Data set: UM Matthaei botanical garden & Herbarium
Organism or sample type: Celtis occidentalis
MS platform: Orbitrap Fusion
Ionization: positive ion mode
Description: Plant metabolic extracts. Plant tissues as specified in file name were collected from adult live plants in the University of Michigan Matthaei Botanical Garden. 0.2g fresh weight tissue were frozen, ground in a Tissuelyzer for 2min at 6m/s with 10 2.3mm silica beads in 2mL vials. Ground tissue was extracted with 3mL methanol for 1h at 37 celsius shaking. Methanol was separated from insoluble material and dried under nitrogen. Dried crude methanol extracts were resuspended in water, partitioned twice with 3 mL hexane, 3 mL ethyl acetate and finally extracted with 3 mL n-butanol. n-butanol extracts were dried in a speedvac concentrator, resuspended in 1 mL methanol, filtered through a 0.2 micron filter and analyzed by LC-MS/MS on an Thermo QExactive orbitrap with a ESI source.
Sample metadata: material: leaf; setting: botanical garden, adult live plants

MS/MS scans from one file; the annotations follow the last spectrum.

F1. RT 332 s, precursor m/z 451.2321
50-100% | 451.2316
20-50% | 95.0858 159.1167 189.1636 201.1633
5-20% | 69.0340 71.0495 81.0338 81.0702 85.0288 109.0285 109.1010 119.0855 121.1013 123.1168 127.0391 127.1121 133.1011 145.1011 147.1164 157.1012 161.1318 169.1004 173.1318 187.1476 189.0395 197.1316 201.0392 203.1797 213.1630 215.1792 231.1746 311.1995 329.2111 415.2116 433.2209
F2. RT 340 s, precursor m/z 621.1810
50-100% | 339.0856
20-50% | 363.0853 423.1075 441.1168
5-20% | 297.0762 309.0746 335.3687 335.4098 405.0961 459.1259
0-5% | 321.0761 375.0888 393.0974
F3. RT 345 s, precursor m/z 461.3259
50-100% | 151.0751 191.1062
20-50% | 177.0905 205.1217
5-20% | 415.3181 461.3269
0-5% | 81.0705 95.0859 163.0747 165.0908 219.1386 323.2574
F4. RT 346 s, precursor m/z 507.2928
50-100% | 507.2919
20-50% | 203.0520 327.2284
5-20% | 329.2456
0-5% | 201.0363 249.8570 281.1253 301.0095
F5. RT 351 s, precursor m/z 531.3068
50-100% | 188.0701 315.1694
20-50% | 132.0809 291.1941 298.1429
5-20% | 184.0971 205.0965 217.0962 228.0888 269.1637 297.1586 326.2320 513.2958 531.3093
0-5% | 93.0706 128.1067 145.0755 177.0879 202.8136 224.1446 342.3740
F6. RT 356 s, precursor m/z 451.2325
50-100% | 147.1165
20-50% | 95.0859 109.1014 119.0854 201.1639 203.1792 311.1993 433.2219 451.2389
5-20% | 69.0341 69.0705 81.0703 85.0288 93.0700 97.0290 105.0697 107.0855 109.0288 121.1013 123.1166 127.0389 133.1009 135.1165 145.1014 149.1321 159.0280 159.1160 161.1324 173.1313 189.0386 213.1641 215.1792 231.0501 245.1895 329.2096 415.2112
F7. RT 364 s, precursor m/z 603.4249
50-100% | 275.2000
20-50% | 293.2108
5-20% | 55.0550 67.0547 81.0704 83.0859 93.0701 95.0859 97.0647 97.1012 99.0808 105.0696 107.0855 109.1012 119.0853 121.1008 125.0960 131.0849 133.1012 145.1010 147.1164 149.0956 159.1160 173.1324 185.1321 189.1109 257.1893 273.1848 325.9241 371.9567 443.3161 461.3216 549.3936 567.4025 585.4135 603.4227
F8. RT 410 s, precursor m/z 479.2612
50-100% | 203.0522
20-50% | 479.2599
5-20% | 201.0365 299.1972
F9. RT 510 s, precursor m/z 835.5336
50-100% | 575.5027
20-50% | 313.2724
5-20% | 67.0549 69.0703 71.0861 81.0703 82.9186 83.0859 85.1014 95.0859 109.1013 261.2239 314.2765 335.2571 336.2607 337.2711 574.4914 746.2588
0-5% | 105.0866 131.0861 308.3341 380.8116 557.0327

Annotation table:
F1 (451.2321): Ion formula probably C24H35O8+.
F2 (621.1810): Ion C29H33O15+, likely [M+H]+ of C29H32O15; structure open.
F3 (461.3259): Ion formula C28H45O5+; adduct and structure open.
F4 (507.2928): Ion C26H44NaO8+, likely [M+Na]+ of C26H44O8; structure open.
F5 (531.3068): Best formula C29H42N2O7 as [M+H]+; not identified further.
F6 (451.2325): Ion formula C24H35O8+; adduct and structure open.
F7 (603.4249): Ion formula probably C36H59O7+.
F8 (479.2612): Ion C24H40NaO8+, likely [M+Na]+ of C24H40O8; structure open.
F9 (835.5336): Ion C43H80O13P+, likely [M+H]+ of C43H79O13P; structure open. Likely class: Glycerophospholipids.
